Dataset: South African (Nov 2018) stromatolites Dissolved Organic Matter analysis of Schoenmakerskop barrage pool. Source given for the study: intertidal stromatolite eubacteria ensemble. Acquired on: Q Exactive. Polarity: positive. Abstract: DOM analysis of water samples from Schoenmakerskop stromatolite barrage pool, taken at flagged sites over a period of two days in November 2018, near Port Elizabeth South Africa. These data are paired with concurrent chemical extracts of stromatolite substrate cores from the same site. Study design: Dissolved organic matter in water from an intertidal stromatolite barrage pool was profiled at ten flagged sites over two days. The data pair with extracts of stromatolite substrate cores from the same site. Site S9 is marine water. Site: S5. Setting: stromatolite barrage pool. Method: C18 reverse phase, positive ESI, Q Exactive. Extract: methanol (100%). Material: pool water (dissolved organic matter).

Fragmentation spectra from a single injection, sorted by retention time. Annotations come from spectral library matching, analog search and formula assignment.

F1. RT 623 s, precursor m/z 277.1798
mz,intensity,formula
161.0960,100,C11H13O+
163.0752,7,C10H11O2+
165.0545,34,C9H9O3+
175.1116,26,C12H15O+
179.1065,22,C11H15O2+ loss of C6H10O
191.1429,7,C13H19O+ loss of C4H6O2
203.1064,71,C13H15O2+ loss of C4H10O
219.1380,9,C14H19O2+ loss of C3H6O
221.1172,73,C13H17O3+ loss of C4H8
277.1798,4,C17H25O3+ (precursor)
What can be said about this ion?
Composition C17H25O3+; not identified further. Estimated probability 1.00.
Candidates for C17H24O3 [M+H]+, with the chance of each: CC(C)(C)C1=CC(=CC(=O)CO)C=C(C(C)(C)C)C1=O: 10%; other: 90%

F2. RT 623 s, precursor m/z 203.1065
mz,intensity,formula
105.0698,7,C8H9+ loss of C5H6O2
119.0854,10,C9H11+ loss of C4H4O2
133.1010,10,C10H13+ loss of C3H2O2
157.1011,14,C12H13+ loss of CH2O2
161.0960,100,C11H13O+ loss of C2H2O
161.1321,8,
170.1088,26,
175.1116,20,C12H15O+ loss of CO
185.1323,65,
203.1067,56,C13H15O2+ (precursor)
Identity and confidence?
Composition C13H15O2+; not identified further. Estimated probability 1.00.

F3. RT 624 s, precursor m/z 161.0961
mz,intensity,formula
91.0542,5,C7H7+ loss of C4H6O
93.0699,2,C7H9+ loss of C4H4O
105.0699,24,C8H9+ loss of C3H4O
119.0854,4,C9H11+ loss of C2H2O
121.0647,3,C8H9O+ loss of C3H4
131.0855,4,C10H11+ loss of CH2O
133.0649,3,
133.1011,24,C10H13+ loss of CO
146.0726,8,C10H10O+•
161.0961,100,C11H13O+ (precursor)
Best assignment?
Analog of 4-Phenyl-3-buten-2-one (CC(=O)C=Cc1ccccc1); mass difference +14.0157, +CH2. (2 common, 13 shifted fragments) So [M+H]+ of C11H12O. Likely change: one more CH2 (methylated form or homolog). The scaffold is a hypothesis. Co-elutes with F1, which gives this ion as a fragment: possibly formed in the source.

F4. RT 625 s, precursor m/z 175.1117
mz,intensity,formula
81.0698,13,C6H9+ loss of C6H6O
91.0543,12,C7H7+ loss of C5H8O
105.0698,35,C8H9+ loss of C4H6O
119.0855,59,C9H11+ loss of C3H4O
133.1011,50,C10H13+ loss of C2H2O
147.0806,17,C10H11O+ loss of C2H4
147.1168,21,C11H15+ loss of CO
157.1013,19,C12H13+ loss of H2O
160.0883,9,C11H12O+•
175.1112,100,C12H15O+ (precursor)
What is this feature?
Composition C12H15O+; not identified further. Estimated probability 1.00. May be an in-source fragment of F1.

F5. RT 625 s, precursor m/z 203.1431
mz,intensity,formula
119.0854,3,C9H11+ loss of C5H8O
133.1010,2,C10H13+ loss of C4H6O
147.1166,3,C11H15+ loss of C3H4O
157.1012,5,C12H13+ loss of C2H6O
159.1168,2,C12H15+ loss of C2H4O
161.0960,3,C11H13O+ loss of C3H6
161.1323,3,C12H17+ loss of C2H2O
170.1089,10,C13H14+•
185.1323,28,C14H17+ loss of H2O
203.1429,100,C14H19O+ (precursor)
Which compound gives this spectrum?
Composition C14H19O+; not identified further. Estimated probability 1.00.

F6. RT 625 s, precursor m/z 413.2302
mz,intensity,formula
81.0700,15,C6H9+
83.0856,29,C6H11+
95.0855,16,C7H11+
101.0961,25,C6H13O+
107.0855,16,C8H11+
109.1012,18,C8H13+
138.9790,31,C2H4O5P+
156.9897,100,C2H6O6P+
213.0522,50,C6H14O6P+
313.1411,41,C12H26O7P+
Best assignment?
C18H38O8P+; most likely C18H37O8P as [M+H]+. No structure assigned. Estimated probability 0.90.
Candidates for C18H37O8P [M+H]+, with the chance of each: CCCCOCCOP(=O)(OCCOCCCC)OCC(=O)OCCCC (in silico): 17%; other: 83%

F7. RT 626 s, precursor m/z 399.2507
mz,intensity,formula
83.0856,26,C6H11+
98.9841,17,H4O4P+
101.0961,38,C6H13O+ (piece *CCOCCCC)
124.9997,6,C2H6O4P+
143.0103,17,C2H8O5P+
199.0728,100,C6H16O5P+
225.0884,2,C8H18O5P+
243.0991,3,C8H20O6P+
299.1617,39,C12H28O6P+ (piece *OP(=O)(OCCOCCCC)OCCOCCCC)
399.2503,6,C18H40O7P+ (precursor)
What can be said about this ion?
[M+H]+, C18H39O7P, CCCCOCCOP(=O)(OCCOCCCC)OCCOCCCC, Tri(butoxyethyl)phosphate [level 2]. (Organic phosphoric acids and derivatives)

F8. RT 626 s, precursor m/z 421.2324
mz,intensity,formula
120.9658,1,
141.0884,2,C6H14NaO2+
146.9816,37,C2H5NaO4P+
203.0441,7,C6H13NaO4P+
221.0549,12,C6H15NaO5P+
321.1436,33,C12H27NaO6P+
421.2324,100,C18H39NaO7P+ (precursor)
Best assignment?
C18H39NaO7P+; most likely C18H39O7P as [M+Na]+. No structure assigned. Class: Organic phosphoric acids and derivatives. Estimated probability 1.00.
Candidates for C18H39O7P [M+Na]+, with the chance of each: Tri(butoxyethyl)phosphate, CCCCOCCOP(=O)(OCCOCCCC)OCCOCCCC: 17%; other: 83%

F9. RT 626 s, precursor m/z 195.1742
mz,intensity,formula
81.0700,3,C6H9+
83.0492,3,C5H7O+
93.0699,3,C7H9+
95.0855,5,C7H11+
97.0648,15,C6H9O+ loss of C7H14
107.0855,5,C8H11+ loss of C5H12O
111.0804,13,C7H11O+ loss of C6H12
121.1011,3,
125.0960,5,C8H13O+ loss of C5H10
195.1742,100,C13H23O+ (precursor)
Best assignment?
Composition C13H23O+; not identified further. Estimated probability 1.00.

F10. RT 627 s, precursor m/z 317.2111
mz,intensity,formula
81.0700,16,C6H9+
83.0492,57,C5H7O+
107.0855,55,C8H11+
109.1011,23,C8H13+
111.0440,55,C6H7O2+
135.0803,32,C9H11O+
153.0909,35,C9H13O2+
165.1273,29,C11H17O+
299.2004,22,C20H27O2+ loss of H2O
317.2109,100,C20H29O3+ (precursor)
Identity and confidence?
Composition C20H29O3+; not identified further. Estimated probability 1.00.

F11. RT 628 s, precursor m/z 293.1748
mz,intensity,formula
85.0649,48,C5H9O+
95.0855,10,C7H11+
107.0855,11,C8H11+
109.1012,10,C8H13+
181.0494,17,C9H9O4+
191.1065,11,C12H15O2+
209.1171,22,C12H17O3+ loss of C5H8O
237.1120,62,C13H17O4+ loss of C4H8
275.2006,18,
293.1746,100,C17H25O4+ (precursor)
Which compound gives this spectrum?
Composition C17H25O4+; not identified further. Estimated probability 1.00.

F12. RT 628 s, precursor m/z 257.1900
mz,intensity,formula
93.0699,27,C7H9+
107.0855,23,C8H11+
119.0855,24,C9H11+
121.1011,100,
135.0803,57,C9H11O+
157.1012,21,C12H13+
173.1325,24,C13H17+ loss of C5H8O
199.1480,54,C15H19+ loss of C3H6O
239.1795,20,C18H23+ loss of H2O
257.1899,93,C18H25O+ (precursor)
Best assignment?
Composition C18H25O+; not identified further. Class: Prenol lipids. Estimated probability 1.00.

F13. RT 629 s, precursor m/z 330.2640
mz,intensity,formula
76.0395,95,C2H6NO2+
81.0700,49,C6H9+
83.0856,37,C6H11+
85.0648,51,C5H9O+
95.0855,73,C7H11+
109.1011,46,C8H13+
113.0596,100,C6H9O2+
121.1012,31,
131.0703,85,C6H11O3+
312.3256,80,
What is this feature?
Composition C18H36NO4+; not identified further. Estimated probability 1.00.

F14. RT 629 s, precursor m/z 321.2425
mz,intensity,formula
81.0700,23,C6H9+
95.0855,23,C7H11+
107.0854,22,C8H11+
109.1011,19,C8H13+
119.0855,37,C9H11+
121.1010,24,
133.1011,19,C10H13+
187.1479,26,C14H19+
247.1692,78,C16H23O2+ loss of C4H10O
303.2312,100,C20H31O2+ loss of H2O
Identity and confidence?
C20H33O3+; most likely C20H32O3 as [M+H]+. No structure assigned. Class: Prenol lipids. Estimated probability 0.91.

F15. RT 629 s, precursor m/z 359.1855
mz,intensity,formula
83.0493,79,C5H7O+
121.0648,9,C8H9O+
143.0855,8,C11H11+
171.1168,19,C13H15+
199.1116,81,C14H15O+
227.1067,18,C15H15O2+
231.1380,100,C15H19O2+
259.1329,91,C16H19O3+
277.1434,9,C16H21O4+ loss of C5H6O
359.1843,12,C21H27O5+ (precursor)
Annotation?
Composition C21H27O5+; not identified further. Estimated probability 1.00.

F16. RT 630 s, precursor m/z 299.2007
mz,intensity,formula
95.0855,24,C7H11+
109.1011,18,C8H13+
119.0854,17,C9H11+
133.1010,19,C10H13+
135.0803,31,C9H11O+
145.1011,20,C11H13+
157.1012,18,C12H13+
197.1323,18,C15H17+
281.1896,27,C20H25O+ loss of H2O
299.1998,100,C20H27O2+ (precursor)
What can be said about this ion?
Composition C20H27O2+; not identified further. Estimated probability 1.00.

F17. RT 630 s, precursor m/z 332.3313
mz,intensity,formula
81.0700,1,
85.1012,1,
91.0542,39,C7H7+
95.0855,1,
109.1010,1,
119.0856,1,
240.2685,24,C16H34N+ loss of C7H8
314.2780,1,
332.3311,100,C23H42N+ (precursor)
Which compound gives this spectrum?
Composition C23H42N+; not identified further. Class: Benzene and substituted derivatives. Estimated probability 1.00.

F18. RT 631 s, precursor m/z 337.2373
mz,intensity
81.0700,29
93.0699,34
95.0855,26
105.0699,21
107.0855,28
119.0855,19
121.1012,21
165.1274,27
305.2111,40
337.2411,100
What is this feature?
Unknown.

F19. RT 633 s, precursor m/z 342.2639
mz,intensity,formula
81.0700,33,C6H9+
86.0965,100,C5H12N+
95.0855,38,C7H11+
109.1012,20,C8H13+
137.1325,21,C10H17+
146.1175,63,C7H16NO2+
211.1483,35,C16H19+
282.2429,74,C17H32NO2+ loss of C2H4O2
301.1411,93,
307.2625,16,
What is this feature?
Composition C19H36NO4+; not identified further. Class: Carboxylic acids and derivatives. Estimated probability 1.00.

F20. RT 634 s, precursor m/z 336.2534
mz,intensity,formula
81.0700,44,C6H9+
95.0855,86,C7H11+
107.0854,41,C8H11+
109.1012,49,C8H13+
119.0854,54,C9H11+
121.1012,58,
151.0960,55,
177.1637,76,C13H21+
301.2162,100,C20H29O2+ loss of H2O + NH3
319.2259,79,C20H31O3+ loss of NH3
Annotation?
Composition C20H34NO3+; not identified further. Estimated probability 1.00.

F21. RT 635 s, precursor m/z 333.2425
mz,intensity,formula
81.0700,64,C6H9+
91.0543,100,C7H7+
93.0699,51,C7H9+
95.0856,61,C7H11+
119.0855,55,C9H11+
123.0804,62,C8H11O+
191.1429,52,C13H19O+
241.2721,52,
315.2322,54,C21H31O2+ loss of H2O
333.2434,73,C21H33O3+ (precursor)
Identity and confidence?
Composition C21H33O3+; not identified further. Estimated probability 1.00.
Candidates for C21H32O3 [M+H]+, with the chance of each: Alfaxalone, CC(=O)C1CCC2C3CCC4CC(O)CCC4(C)C3C(=O)CC12C: 12%; CCCCCC=CCC=CC=COC=CC=CCCCC(=O)OC: 5%; other: 83%

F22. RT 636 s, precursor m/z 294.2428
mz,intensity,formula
85.0649,4,C5H9O+
95.0855,17,C7H11+
113.0960,17,C7H13O+
121.1011,5,
149.0961,11,C10H13O+
201.1636,9,C15H21+ loss of C3H11NO2
207.1379,4,C13H19O2+ loss of C5H13N
221.1534,4,C14H21O2+ loss of C4H11N
259.2057,8,C18H27O+ loss of H2O + NH3
277.2162,100,C18H29O2+ loss of NH3
Which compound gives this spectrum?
C18H32NO2+; most likely C18H28O2 as [M+NH4]+. No structure assigned. Estimated probability 0.98.

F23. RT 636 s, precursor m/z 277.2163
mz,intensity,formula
95.0855,26,C7H11+
107.0855,10,C8H11+
109.1011,9,C8H13+
113.0960,18,C7H13O+
121.1011,12,
149.0960,14,C10H13O+
201.1635,12,C15H21+ loss of C3H8O2
241.1950,9,C18H25+ loss of 2 H2O
259.2056,13,C18H27O+ loss of H2O
277.2156,100,C18H29O2+ (precursor)
Annotation?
Composition C18H29O2+; not identified further. Estimated probability 1.00. Co-elutes with F22, which gives this ion as a fragment: possibly formed in the source.

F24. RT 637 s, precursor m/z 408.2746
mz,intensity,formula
81.0700,37,C6H9+
93.0699,100,C7H9+
107.0855,75,C8H11+
121.1011,66,
149.1325,78,C11H17+
159.1169,27,C12H15+
165.0910,37,C10H13O2+
197.1324,21,C15H17+
253.1950,66,
281.1900,40,C20H25O+
What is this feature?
C23H38NO5+; most likely C23H34O5 as [M+NH4]+. No structure assigned. Estimated probability 0.98.

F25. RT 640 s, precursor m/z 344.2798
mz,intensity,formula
76.0395,100,C2H6NO2+
81.0700,30,C6H9+
89.0598,24,
95.0855,32,C7H11+
99.0805,34,C6H11O+
109.1011,20,C8H13+
121.1012,24,
277.2164,25,C18H29O2+ loss of CH9NO2
295.2266,24,C18H31O3+ loss of CH7NO
326.2692,54,C19H36NO3+ loss of H2O
What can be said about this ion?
Composition C19H38NO4+; not identified further. Class: Carboxylic acids and derivatives. Estimated probability 1.00.

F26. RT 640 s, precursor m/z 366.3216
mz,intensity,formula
85.1012,19,C6H13+
89.0597,100,
97.1011,3,
107.0702,7,C4H11O3+
133.0858,45,
151.0964,6,C6H15O4+
177.1120,11,
195.1225,45,C8H19O5+
243.2319,4,
349.2947,40,C19H41O5+ loss of NH3
Identity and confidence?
C19H44NO5+; most likely C19H40O5 as [M+NH4]+. No structure assigned. Class: Organooxygen compounds. Estimated probability 0.99.
Candidates for C19H40O5 [M+NH4]+, with the chance of each: 2-[2-[2-(2-undecoxyethoxy)ethoxy]ethoxy]ethanol, CCCCCCCCCCCOCCOCCOCCOCCO: 49%; other: 51%

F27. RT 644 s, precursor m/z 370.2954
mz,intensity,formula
85.1013,25,C6H13+
89.0597,31,
93.0699,9,C7H9+
121.0647,76,C8H9O+
133.0858,19,
139.0752,8,C8H11O2+
147.0804,4,C10H11O+
165.0910,58,C10H13O2+
209.1171,4,
227.1278,100,C12H19O4+
Annotation?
C21H40NO4+; most likely C21H36O4 as [M+NH4]+. No structure assigned. Class: Phenol ethers. Estimated probability 0.99.
Candidates for C21H36O4 [M+NH4]+, with the chance of each: CCCCCCC(C)(C)c1ccc(OCCOCCOCCO)cc1: 29%; other: 71%

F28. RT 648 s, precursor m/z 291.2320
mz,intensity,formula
85.0649,100,C5H9O+
95.0855,35,C7H11+
99.0440,48,C5H7O2+
107.0855,32,C8H11+
109.1012,35,C8H13+
113.0597,31,C6H9O2+
147.1168,90,C11H15+
255.2107,63,C19H27+ loss of 2 H2O
273.2210,87,C19H29O+ loss of H2O
291.2303,83,C19H31O2+ (precursor)
Annotation?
Composition C19H31O2+; not identified further. Estimated probability 1.00.

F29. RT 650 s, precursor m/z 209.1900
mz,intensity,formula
85.1013,8,C6H13+
93.0699,8,C7H9+
95.0855,15,C7H11+
107.0855,13,C8H11+
111.0804,14,C7H11O+ loss of C7H14
113.0960,8,C7H13O+ loss of C7H12
121.1011,9,
125.0960,37,C8H13O+ loss of C6H12
139.1117,10,C9H15O+ loss of C5H10
209.1898,100,C14H25O+ (precursor)
Best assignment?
Composition C14H25O+; not identified further. Estimated probability 1.00.

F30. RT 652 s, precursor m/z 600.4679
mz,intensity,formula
85.1012,17,C6H13+
87.0442,8,C4H7O2+
89.0597,100,C4H9O2+
95.0856,8,C7H11+
105.0699,8,C8H9+
117.0910,8,C6H13O2+
133.0859,58,C6H13O3+
177.1124,21,C8H17O4+
236.1494,11,C10H22NO5+
583.4391,9,
What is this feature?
Polidocanol, CCCCCCCCCCCCOCCOCCOCCOCCOCCOCCOCCOCCOCCO or a close isomer (C30H62O10, [M+NH4]+). Estimated probability 0.92.
Candidates for C30H62O10 [M+NH4]+, with the chance of each: Polidocanol, CCCCCCCCCCCCOCCOCCOCCOCCOCCOCCOCCOCCOCCO: 18%; other: 82%

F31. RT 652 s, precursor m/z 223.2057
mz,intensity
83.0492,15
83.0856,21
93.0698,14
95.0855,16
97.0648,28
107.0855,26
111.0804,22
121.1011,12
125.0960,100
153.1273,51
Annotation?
No confident match or formula.

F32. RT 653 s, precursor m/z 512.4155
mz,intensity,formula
85.1013,17,C6H13+
89.0597,100,C4H9O2+
97.1012,4,C7H13+
117.0910,6,C6H13O2+
133.0859,58,C6H13O3+
177.1121,19,C8H17O4+
257.2474,8,C16H33O2+
301.2737,5,
327.2012,10,C14H31O8+
495.3889,16,C26H55O8+ loss of NH3
What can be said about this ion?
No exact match. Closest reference: Polidocanol, CCCCCCCCCCCCOCCOCCOCCOCCOCCOCCOCCOCCOCCO ([M+NH4]+ 600.4681), shifted by -88.0524 (-C4H8O2). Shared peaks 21, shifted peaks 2. So [M+NH4]+ of C26H54O8. The link is tentative.

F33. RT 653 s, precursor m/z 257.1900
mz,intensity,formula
121.1012,10,
133.1011,10,C10H13+
145.1012,10,C11H13+
157.1012,12,C12H13+
159.1166,12,C12H15+ loss of C6H10O
173.1323,14,C13H17+ loss of C5H8O
187.1126,9,C13H15O+ loss of C5H10
199.1486,11,C15H19+ loss of C3H6O
201.1265,8,C14H17O+ loss of C4H8
257.1891,100,C18H25O+ (precursor)
Which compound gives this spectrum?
Composition C18H25O+; not identified further. Class: Prenol lipids. Estimated probability 1.00.

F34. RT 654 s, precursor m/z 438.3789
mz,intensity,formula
85.1013,33,C6H13+
89.0598,100,
99.1168,4,
111.1169,4,
133.0859,76,
151.0965,6,C6H15O4+
177.1121,16,
195.1226,5,C8H19O5+
239.1489,55,C10H23O6+
421.3522,41,C23H49O6+ loss of NH3
What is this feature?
C23H52NO6+; most likely C23H48O6 as [M+NH4]+. No structure assigned. Class: Organooxygen compounds. Estimated probability 0.99.
Candidates for C23H48O6 [M+NH4]+, with the chance of each: 2-[2-[2-[2-(2-tridecoxyethoxy)ethoxy]ethoxy]ethoxy]ethanol, CCCCCCCCCCCCCOCCOCCOCCOCCOCCO: 30%; other: 70%

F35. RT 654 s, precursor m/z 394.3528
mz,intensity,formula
85.1013,42,C6H13+
89.0597,99,
99.1168,4,
107.0703,8,C4H11O3+
111.1168,3,
133.0859,58,
151.0965,9,C6H15O4+
177.1121,16,
195.1226,100,C8H19O5+
377.3261,67,C21H45O5+ loss of NH3
Identity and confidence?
C21H48NO5+; most likely C21H44O5 as [M+NH4]+. No structure assigned. Class: Organooxygen compounds. Estimated probability 0.99.
Candidates for C21H44O5 [M+NH4]+, with the chance of each: 2-[2-[2-(2-tridecoxyethoxy)ethoxy]ethoxy]ethanol, CCCCCCCCCCCCCOCCOCCOCCOCCO: 39%; 2-[2-[2-[2-(11-methyldodecoxy)ethoxy]ethoxy]ethoxy]ethanol, CC(C)CCCCCCCCCCOCCOCCOCCOCCO: 11%; CCCCCCCCCC(C)CCOCCOCCOCCOCCO (in silico): 3%; other: 47%

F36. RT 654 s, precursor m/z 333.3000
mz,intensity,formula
85.1012,59,C6H13+
89.0597,100,
95.0855,6,C7H11+
107.0702,7,C4H11O3+
121.1011,6,
133.0859,20,
151.0965,60,C6H15O4+
163.1118,7,
221.1203,10,
301.2165,10,
Which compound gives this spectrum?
Composition C19H41O4+; not identified further. Class: Organooxygen compounds. Estimated probability 1.00.

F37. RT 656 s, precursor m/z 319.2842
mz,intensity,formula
83.0856,1,
85.1013,18,C6H13+
89.0597,100,
97.1012,2,C7H13+
99.1168,1,C7H15+
107.0702,6,C4H11O3+
111.1169,1,C8H15+
113.1325,1,C8H17+
133.0859,18,
151.0965,31,C6H15O4+
Which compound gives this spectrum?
C18H38O4, seen as [M+H]+. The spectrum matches Triethylene Glycol Monododecyl Ether, C(C)CCCCCCCCCCOCCOCCOCCO (MSI level 2). Chain isomers are possible.

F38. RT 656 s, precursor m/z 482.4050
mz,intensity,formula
85.1013,24,C6H13+
87.0441,3,
89.0597,100,
99.1167,3,
133.0859,75,
177.1121,23,
195.1222,4,C8H19O5+
239.1488,5,C10H23O6+
283.1751,49,C12H27O7+
465.3784,19,C25H53O7+ loss of NH3
Annotation?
C25H56NO7+; most likely C25H52O7 as [M+NH4]+. No structure assigned. Class: Organooxygen compounds. Estimated probability 0.98.
Candidates for C25H52O7 [M+NH4]+, with the chance of each: CCCCCCCCCCCCCOCCOCCOCCOCCOCCOCCO: 30%; CC(C)CCCCCCCCCCOCCOCCOCCOCCOCCOCCO: 9%; other: 61%
